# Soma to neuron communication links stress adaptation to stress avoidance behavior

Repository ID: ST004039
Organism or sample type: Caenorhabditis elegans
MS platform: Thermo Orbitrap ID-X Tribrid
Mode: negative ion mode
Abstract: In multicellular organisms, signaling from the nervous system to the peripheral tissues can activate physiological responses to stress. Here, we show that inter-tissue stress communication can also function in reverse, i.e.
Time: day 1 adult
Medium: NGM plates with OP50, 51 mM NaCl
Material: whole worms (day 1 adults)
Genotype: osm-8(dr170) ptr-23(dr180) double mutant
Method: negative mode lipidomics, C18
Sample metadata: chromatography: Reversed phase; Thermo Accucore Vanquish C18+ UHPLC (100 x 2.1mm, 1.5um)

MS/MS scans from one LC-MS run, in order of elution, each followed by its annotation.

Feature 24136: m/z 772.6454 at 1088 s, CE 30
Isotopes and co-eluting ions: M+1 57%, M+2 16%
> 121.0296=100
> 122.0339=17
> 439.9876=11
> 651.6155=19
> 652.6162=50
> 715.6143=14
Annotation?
Unassigned.

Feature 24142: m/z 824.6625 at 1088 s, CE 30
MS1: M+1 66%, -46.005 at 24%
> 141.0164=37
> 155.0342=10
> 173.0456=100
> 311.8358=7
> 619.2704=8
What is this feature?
Unassigned.

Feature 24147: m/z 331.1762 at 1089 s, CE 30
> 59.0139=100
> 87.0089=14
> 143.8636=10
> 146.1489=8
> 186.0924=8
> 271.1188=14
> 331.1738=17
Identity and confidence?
Composition C16H27O7-; not identified further. Confidence 0.98.
Peak formulas, by exact mass: 59.0139: C2H3O2-; 87.0089: C3H3O3-; 271.1188: C13H19O6- (loss of C3H8O); 331.1738: C16H27O7- precursor

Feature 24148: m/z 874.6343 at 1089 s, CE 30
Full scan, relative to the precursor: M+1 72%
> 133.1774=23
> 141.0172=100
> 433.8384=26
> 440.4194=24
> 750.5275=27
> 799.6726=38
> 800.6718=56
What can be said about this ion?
Unassigned.

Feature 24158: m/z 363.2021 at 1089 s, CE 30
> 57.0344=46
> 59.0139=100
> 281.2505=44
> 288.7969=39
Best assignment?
Composition C17H31O8-; not identified further. Confidence 0.90.
Peak formulas, by exact mass: 57.0344: C3H5O-; 59.0139: C2H3O2-

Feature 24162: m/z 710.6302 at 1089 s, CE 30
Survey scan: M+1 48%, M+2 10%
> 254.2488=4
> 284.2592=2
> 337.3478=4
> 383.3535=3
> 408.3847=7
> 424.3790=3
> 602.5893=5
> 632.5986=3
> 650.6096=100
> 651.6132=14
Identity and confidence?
Composition C43H84NO6-; not identified further. Confidence 1.00.
Peak formulas, by exact mass: 254.2488: C16H32NO-; 337.3478: C23H45O-; 408.3847: C26H50NO2-; 602.5893: C40H76NO2-; 650.6096: C41H80NO4- (loss of C2H4O2)

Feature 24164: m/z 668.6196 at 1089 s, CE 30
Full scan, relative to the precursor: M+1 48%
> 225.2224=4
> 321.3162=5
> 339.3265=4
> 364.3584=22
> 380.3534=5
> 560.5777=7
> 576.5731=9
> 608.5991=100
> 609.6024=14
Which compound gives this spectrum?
Lipid Cer 39:0;O2 (C39H79NO3, [M+CH3COO]-); chains and positions are not fixed. Confidence 0.97.
Peak formulas, by exact mass: 225.2224: C15H29O-; 321.3162: C22H41O-; 364.3584: C24H46NO-; 380.3534: C24H46NO2-; 560.5777: C38H74NO-; 576.5731: C38H74NO2- (loss of C3H8O3); 608.5991: C39H78NO3- (loss of C2H4O2)

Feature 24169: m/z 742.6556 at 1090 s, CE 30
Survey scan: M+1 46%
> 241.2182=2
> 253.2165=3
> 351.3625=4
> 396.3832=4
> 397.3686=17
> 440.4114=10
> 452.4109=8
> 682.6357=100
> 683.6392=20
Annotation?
Lipid Cer 42:0;O4 (C42H85NO5, [M+CH3COO]-); chains and positions are not fixed. Confidence 0.99.
Peak formulas, by exact mass: 397.3686: C25H49O3-; 440.4114: C27H54NO3-; 452.4109: C28H54NO3-; 682.6357: C42H84NO5- (loss of C2H4O2)

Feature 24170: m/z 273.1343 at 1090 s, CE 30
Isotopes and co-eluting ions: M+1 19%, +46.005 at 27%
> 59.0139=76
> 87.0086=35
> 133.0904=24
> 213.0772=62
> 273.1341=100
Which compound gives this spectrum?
Composition C13H21O6-; not identified further. Confidence 0.92.
Peak formulas, by exact mass: 59.0139: C2H3O2-; 87.0086: C3H3O3-; 213.0772: C10H13O5- (loss of C3H8O); 273.1341: C13H21O6- precursor

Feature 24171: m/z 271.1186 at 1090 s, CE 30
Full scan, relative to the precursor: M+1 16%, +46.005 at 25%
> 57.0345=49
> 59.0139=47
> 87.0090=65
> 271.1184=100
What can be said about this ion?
Composition C13H19O6-; not identified further. Confidence 0.99.
Peak formulas, by exact mass: 57.0345: C3H5O-; 59.0139: C2H3O2-; 87.0090: C3H3O3-; 271.1184: C13H19O6- precursor

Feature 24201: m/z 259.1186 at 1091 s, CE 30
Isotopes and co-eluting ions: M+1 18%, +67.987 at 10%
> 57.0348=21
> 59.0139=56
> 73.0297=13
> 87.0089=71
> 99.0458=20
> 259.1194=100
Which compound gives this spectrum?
Composition C12H19O6-; not identified further. Confidence 1.00.
Peak formulas, by exact mass: 57.0348: C3H5O-; 59.0139: C2H3O2-; 73.0297: C3H5O2-; 87.0089: C3H3O3-; 99.0458: C5H7O2-; 259.1194: C12H19O6- precursor

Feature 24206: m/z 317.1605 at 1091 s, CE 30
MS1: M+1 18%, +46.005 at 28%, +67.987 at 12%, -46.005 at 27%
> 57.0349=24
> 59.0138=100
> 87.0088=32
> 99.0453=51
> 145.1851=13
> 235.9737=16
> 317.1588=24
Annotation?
Composition C15H25O7-; not identified further. Confidence 0.92.
Peak formulas, by exact mass: 57.0349: C3H5O-; 59.0138: C2H3O2-; 87.0088: C3H3O3-; 99.0453: C5H7O2-; 317.1588: C15H25O7- precursor

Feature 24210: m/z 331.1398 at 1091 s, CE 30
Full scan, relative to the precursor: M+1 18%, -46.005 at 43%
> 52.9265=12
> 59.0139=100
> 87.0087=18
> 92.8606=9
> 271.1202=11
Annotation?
Composition C15H23O8-; not identified further. Confidence 0.99.
Peak formulas, by exact mass: 59.0139: C2H3O2-; 87.0087: C3H3O3-

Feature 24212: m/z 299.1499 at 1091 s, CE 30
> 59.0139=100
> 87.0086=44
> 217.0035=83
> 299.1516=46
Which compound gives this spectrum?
Composition C15H23O6-; not identified further. This ion alone may not settle the call. Confidence 0.94.
Peak formulas, by exact mass: 59.0139: C2H3O2-; 87.0086: C3H3O3-; 299.1516: C15H23O6- precursor

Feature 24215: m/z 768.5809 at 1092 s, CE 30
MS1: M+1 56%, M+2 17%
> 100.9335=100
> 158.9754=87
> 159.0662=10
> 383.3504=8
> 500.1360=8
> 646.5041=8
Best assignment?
Unassigned.

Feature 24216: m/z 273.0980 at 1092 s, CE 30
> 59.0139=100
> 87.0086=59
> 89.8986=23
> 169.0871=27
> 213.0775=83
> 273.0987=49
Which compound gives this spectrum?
Composition C12H17O7-; not identified further. Confidence 0.99.
Peak formulas, by exact mass: 59.0139: C2H3O2-; 87.0086: C3H3O3-; 169.0871: C9H13O3-; 213.0775: C10H13O5- (loss of C2H4O2); 273.0987: C12H17O7- precursor

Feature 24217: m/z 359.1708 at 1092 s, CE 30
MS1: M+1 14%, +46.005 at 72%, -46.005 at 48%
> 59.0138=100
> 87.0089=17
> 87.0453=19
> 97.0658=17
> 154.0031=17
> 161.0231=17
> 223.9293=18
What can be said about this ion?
Composition C17H27O8-; not identified further. Confidence 0.97.
Peak formulas, by exact mass: 59.0138: C2H3O2-; 87.0089: C3H3O3-; 87.0453: C4H7O2-; 97.0658: C6H9O-

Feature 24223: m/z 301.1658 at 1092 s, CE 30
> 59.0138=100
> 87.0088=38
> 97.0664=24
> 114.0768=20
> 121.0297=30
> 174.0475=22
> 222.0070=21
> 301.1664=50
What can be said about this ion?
Composition C15H25O6-; not identified further. Confidence 0.99.
Peak formulas, by exact mass: 59.0138: C2H3O2-; 87.0088: C3H3O3-; 97.0664: C6H9O-; 121.0297: C7H5O2-; 301.1664: C15H25O6- precursor

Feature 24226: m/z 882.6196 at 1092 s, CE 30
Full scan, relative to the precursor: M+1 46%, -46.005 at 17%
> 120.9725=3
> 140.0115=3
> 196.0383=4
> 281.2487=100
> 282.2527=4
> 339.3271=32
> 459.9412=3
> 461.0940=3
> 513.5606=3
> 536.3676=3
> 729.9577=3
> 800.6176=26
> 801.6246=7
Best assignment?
Unknown.

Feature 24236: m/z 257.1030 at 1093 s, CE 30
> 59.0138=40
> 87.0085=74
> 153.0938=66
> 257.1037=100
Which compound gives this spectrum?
Composition C12H17O6-; not identified further. Confidence 0.97.
Peak formulas, by exact mass: 59.0138: C2H3O2-; 87.0085: C3H3O3-; 257.1037: C12H17O6- precursor

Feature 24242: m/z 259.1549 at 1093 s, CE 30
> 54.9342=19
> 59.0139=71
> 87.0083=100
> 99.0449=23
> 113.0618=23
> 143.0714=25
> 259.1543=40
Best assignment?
Composition C13H23O5-; not identified further. Confidence 1.00.
Peak formulas, by exact mass: 59.0139: C2H3O2-; 87.0083: C3H3O3-; 99.0449: C5H7O2-; 113.0618: C6H9O2-; 143.0714: C7H11O3-; 259.1543: C13H23O5- precursor

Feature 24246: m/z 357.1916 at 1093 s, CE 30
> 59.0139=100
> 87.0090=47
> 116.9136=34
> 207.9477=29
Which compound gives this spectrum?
Composition C18H29O7-; not identified further. Confidence 0.92.
Peak formulas, by exact mass: 59.0139: C2H3O2-; 87.0090: C3H3O3-
